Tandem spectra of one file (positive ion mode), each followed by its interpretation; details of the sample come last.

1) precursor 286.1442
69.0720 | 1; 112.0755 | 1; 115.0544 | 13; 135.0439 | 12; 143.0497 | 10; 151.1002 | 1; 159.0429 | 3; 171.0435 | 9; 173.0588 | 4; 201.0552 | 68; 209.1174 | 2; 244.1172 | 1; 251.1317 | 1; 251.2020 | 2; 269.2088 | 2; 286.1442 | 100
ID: Putatively Piperine (C17H19NO3, [M+H]+): O=C(C=CC=Cc1ccc2c(c1)OCO2)N1CCCCC1 A positional isomer or stereoisomer could give the same spectrum. (Alkaloids and derivatives). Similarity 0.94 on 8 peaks. Retention 0.6 min.
Assigned peaks: 286.1442: C17H20NO3+ (precursor); 201.0552: C12H9O3+; 173.0588: C11H9O2+; 171.0435: C11H7O2+; 159.0429: C10H7O2+; 143.0497: C10H7O+; 135.0439: C8H7O2+; 115.0544: C9H7+

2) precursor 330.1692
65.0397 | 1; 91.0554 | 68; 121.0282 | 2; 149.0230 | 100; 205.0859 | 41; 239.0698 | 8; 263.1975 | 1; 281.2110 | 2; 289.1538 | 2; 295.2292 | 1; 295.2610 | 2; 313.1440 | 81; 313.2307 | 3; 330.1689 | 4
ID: Benzyl butyl phthalate, CCCCOC(=O)c1ccccc1C(=O)OCc1ccccc1 or a close isomer (C19H20O4, [M+NH4]+). Class: Benzene and substituted derivatives. Retention 1.1 min.
Assigned peaks: 330.1689: C19H24NO4+ (precursor); 313.1440: C19H21O4+; 205.0859: C12H13O3+; 149.0230: C8H5O3+
Candidates for C19H20O4 [M+NH4]+, with the chance of each: Benzyl butyl phthalate, CCCCOC(=O)c1ccccc1C(=O)OCc1ccccc1 (99%); something else (1%)

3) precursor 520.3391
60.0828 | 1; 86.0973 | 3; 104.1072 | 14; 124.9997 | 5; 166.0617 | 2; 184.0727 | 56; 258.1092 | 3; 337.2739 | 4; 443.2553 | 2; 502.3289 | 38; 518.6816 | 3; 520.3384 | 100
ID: Lipid: LPC 18:2 (C26H50NO7P, [M+H]+). Retention 1.3 min.
Assigned peaks: 520.3384: C26H51NO7P+ (precursor); 502.3289: C26H49NO6P+; 443.2553: C23H40O6P+; 337.2739: C21H37O3+; 258.1092: C8H21NO6P+; 184.0727: C5H15NO4P+; 124.9997: C2H6O4P+; 104.1072: C5H14NO+; 86.0973: C5H12N+

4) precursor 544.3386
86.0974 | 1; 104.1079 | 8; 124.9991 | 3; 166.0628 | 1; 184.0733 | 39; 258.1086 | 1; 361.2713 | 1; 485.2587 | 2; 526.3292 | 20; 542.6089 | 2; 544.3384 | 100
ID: Level 3: LPC 20:4 | C28H50NO7P | [M+H]+. Retention 1.3 min.
Assigned peaks: 544.3384: C28H51NO7P+ (precursor); 526.3292: C28H49NO6P+; 184.0733: C5H15NO4P+; 124.9991: C2H6O4P+; 104.1079: C5H14NO+

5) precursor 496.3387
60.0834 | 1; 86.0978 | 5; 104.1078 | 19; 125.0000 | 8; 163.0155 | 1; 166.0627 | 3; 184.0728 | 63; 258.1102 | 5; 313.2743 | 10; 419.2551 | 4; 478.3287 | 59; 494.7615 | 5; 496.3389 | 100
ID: Fragments are those of a lysophosphatidylcholine. Mass fits LPC 16:0, C24H50NO7P, as [M+H]+. Retention 1.5 min.
Assigned peaks: 496.3389: C24H51NO7P+ (precursor); 478.3287: C24H49NO6P+; 419.2551: C21H40O6P+; 313.2743: C19H37O3+; 258.1102: C8H21NO6P+; 184.0728: C5H15NO4P+; 166.0627: C5H13NO3P+; 125.0000: C2H6O4P+; 104.1078: C5H14NO+

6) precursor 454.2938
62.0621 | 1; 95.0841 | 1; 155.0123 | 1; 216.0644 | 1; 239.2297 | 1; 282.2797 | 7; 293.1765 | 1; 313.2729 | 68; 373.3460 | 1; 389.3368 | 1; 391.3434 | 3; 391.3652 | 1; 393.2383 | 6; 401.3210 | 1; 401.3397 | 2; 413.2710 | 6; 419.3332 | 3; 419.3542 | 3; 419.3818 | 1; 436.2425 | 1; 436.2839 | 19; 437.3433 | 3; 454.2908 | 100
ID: Lipid: LPE 16:0 (C21H44NO7P, [M+H]+). Retention 1.7 min.
Assigned peaks: 454.2908: C21H45NO7P+ (precursor); 436.2839: C21H43NO6P+; 393.2383: C19H38O6P+; 313.2729: C19H37O3+; 282.2797: C18H36NO+

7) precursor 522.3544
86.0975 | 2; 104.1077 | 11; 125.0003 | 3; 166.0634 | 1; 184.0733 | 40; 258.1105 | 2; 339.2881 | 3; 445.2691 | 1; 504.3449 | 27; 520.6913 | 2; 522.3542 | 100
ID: Fragments are those of a lysophosphatidylcholine. Mass fits LPC 18:1, C26H52NO7P, as [M+H]+. Retention 1.8 min.
Assigned peaks: 522.3542: C26H53NO7P+ (precursor); 504.3449: C26H51NO6P+; 339.2881: C21H39O3+; 184.0733: C5H15NO4P+; 125.0003: C2H6O4P+; 104.1077: C5H14NO+; 86.0975: C5H12N+

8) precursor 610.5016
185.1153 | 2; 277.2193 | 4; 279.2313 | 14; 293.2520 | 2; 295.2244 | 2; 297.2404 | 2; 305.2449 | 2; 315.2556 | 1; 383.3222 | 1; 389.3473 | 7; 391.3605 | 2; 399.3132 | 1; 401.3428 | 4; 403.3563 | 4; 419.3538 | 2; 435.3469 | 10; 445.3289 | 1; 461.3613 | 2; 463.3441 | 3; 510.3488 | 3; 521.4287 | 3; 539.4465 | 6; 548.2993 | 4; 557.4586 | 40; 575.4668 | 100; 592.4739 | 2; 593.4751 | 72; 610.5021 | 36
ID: Likely formula C36H64O6 ([M+NH4]+, ion C36H68NO6+). Retention 2.0 min.
Assigned peaks: 610.5021: C36H68NO6+ (precursor); 593.4751: C36H65O6+; 575.4668: C36H63O5+; 557.4586: C36H61O4+; 539.4465: C36H59O3+; 435.3469: C27H47O4+; 403.3563: C27H47O2+; 279.2313: C18H31O2+

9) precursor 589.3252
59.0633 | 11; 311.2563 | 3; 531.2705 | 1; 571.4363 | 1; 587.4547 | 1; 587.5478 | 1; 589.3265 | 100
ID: Unassigned. Retention 2.3 min.

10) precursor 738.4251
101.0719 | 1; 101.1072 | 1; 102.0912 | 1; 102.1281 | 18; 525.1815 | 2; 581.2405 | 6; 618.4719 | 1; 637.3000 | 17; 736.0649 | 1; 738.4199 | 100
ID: Not annotated. Retention 2.6 min.

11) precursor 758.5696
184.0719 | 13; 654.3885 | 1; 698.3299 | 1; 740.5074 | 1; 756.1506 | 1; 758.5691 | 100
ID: Fragments are those of a phosphatidylcholine. Mass fits PC 34:2, C42H80NO8P, as [M+H]+. Sum composition; the individual chains are not resolved. Retention 4.2 min.
Assigned peaks: 758.5691: C42H81NO8P+ (precursor); 184.0719: C5H15NO4P+

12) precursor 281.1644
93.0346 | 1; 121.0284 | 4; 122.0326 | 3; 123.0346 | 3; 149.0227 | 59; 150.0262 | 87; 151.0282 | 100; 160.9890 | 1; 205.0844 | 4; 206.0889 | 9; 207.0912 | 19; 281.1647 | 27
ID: Unassigned. Retention 5.0 min.

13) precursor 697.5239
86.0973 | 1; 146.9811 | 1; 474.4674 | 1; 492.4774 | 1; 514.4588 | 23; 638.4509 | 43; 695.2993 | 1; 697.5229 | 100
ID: Lipid SM 32:1;O2 (C37H75N2O6P, [M+Na]+); chains and positions are not fixed. Retention 5.1 min.
Assigned peaks: 697.5229: C37H75N2NaO6P+ (precursor); 638.4509: C34H66NNaO6P+

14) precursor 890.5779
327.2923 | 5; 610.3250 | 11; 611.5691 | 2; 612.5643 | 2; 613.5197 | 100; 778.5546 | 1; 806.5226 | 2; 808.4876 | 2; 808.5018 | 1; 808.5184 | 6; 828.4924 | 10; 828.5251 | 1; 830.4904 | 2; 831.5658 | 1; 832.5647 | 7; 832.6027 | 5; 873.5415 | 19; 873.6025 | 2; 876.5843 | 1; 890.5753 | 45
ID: Fragments are those of a phosphatidylinositol. Mass fits PI 37:4, C46H81O13P, as [M+NH4]+. Retention 5.7 min.
Assigned peaks: 890.5753: C46H85NO13P+ (precursor); 873.5415: C46H82O13P+; 832.5647: C44H83NO11P+; 613.5197: C40H69O4+

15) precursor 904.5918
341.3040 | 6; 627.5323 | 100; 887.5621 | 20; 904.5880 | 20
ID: Likely formula C47H83O13P ([M+NH4]+, ion C47H87NO13P+). Class: Glycerophospholipids. Retention 6.0 min.
Assigned peaks: 904.5880: C47H87NO13P+ (precursor); 887.5621: C47H84O13P+; 627.5323: C41H71O4+; 341.3040: C21H41O3+

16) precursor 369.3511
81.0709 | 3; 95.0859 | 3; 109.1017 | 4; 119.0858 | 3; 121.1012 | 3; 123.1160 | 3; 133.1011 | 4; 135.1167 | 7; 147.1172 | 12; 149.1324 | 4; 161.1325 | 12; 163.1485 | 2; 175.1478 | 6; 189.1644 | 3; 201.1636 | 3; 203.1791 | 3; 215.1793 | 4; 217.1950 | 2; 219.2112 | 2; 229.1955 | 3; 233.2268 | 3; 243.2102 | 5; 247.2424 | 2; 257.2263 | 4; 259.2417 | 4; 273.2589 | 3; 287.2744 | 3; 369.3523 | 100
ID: Ion formula C27H45+; adduct and structure open. Class: Steroids and steroid derivatives. Retention 6.0 min.
Assigned peaks: 369.3523: C27H45+ (precursor); 287.2744: C21H35+; 273.2589: C20H33+; 259.2417: C19H31+; 257.2263: C19H29+; 247.2424: C18H31+; 243.2102: C18H27+; 233.2268: C17H29+; 229.1955: C17H25+; 219.2112: C16H27+; 217.1950: C16H25+; 215.1793: C16H23+; 203.1791: C15H23+; 201.1636: C15H21+; 189.1644: C14H21+; 175.1478: C13H19+; 163.1485: C12H19+; 161.1325: C12H17+; 149.1324: C11H17+; 147.1172: C11H15+; 135.1167: C10H15+; 133.1011: C10H13+; 123.1160: C9H15+; 121.1012: C9H13+; 119.0858: C9H11+; 109.1017: C8H13+; 95.0859: C7H11+; 81.0709: C6H9+

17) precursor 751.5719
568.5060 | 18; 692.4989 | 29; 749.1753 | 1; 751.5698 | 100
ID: Lipid SM 36:2;O2 (C41H81N2O6P, [M+Na]+); chains and positions are not fixed. Retention 6.0 min.
Assigned peaks: 751.5698: C41H81N2NaO6P+ (precursor); 692.4989: C38H72NNaO6P+

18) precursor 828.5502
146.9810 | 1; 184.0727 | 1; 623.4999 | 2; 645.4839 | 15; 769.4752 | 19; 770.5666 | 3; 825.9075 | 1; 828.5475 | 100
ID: Likely formula C46H80NO8P ([M+Na]+, ion C46H80NNaO8P+). Class: Glycerophospholipids. Retention 6.0 min.
Assigned peaks: 828.5475: C46H80NNaO8P+ (precursor); 769.4752: C43H71NaO8P+

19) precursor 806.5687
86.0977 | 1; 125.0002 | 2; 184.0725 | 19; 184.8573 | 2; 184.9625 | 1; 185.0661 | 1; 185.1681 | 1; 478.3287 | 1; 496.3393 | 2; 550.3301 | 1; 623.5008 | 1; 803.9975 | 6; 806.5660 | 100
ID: PC 38:6, C46H80NO8P, [M+H]+; phosphatidylcholine by its class-specific fragments. Only the total of carbons and double bonds is known. Retention 6.1 min.
Assigned peaks: 806.5660: C46H81NO8P+ (precursor); 550.3301: C30H49NO6P+; 184.0725: C5H15NO4P+; 125.0002: C2H6O4P+

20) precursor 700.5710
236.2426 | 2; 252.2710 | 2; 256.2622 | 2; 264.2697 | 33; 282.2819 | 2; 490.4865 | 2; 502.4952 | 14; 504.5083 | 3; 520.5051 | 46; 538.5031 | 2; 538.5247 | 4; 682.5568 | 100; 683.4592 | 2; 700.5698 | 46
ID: Head-group and chain ions give hexosylceramide: HexCer 18:1;O2/16:0, C40H77NO8, [M+H]+. Retention 6.2 min.
Assigned peaks: 700.5698: C40H78NO8+ (precursor); 682.5568: C40H76NO7+; 520.5051: C34H66NO2+; 502.4952: C34H64NO+; 264.2697: C18H34N+

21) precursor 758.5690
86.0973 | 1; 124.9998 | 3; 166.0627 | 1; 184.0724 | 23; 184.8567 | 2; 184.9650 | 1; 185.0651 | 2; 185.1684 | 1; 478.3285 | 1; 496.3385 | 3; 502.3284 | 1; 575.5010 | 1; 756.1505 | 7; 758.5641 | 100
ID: [M+H]+ of PC 34:2, C42H80NO8P (rule-based lipid annotation). Only the total of carbons and double bonds is known. Retention 6.2 min.
Assigned peaks: 758.5641: C42H81NO8P+ (precursor); 575.5010: C37H67O4+; 502.3284: C26H49NO6P+; 496.3385: C24H51NO7P+; 184.0724: C5H15NO4P+; 124.9998: C2H6O4P+; 86.0973: C5H12N+

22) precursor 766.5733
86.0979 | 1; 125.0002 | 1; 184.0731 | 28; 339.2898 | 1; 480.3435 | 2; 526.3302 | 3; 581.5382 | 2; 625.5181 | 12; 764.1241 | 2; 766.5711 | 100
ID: Lipid: PC O-36:5 (C44H80NO7P, [M+H]+). Retention 6.5 min.
Assigned peaks: 766.5711: C44H81NO7P+ (precursor); 526.3302: C28H49NO6P+; 480.3435: C24H51NO6P+; 184.0731: C5H15NO4P+; 125.0002: C2H6O4P+

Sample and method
Organism listed for the study: Homo sapiens
Neuropathy: no neuropathy
Method: reversed-phase LC-MS QTOF positive mode
Clinical group: Diabetic
Project: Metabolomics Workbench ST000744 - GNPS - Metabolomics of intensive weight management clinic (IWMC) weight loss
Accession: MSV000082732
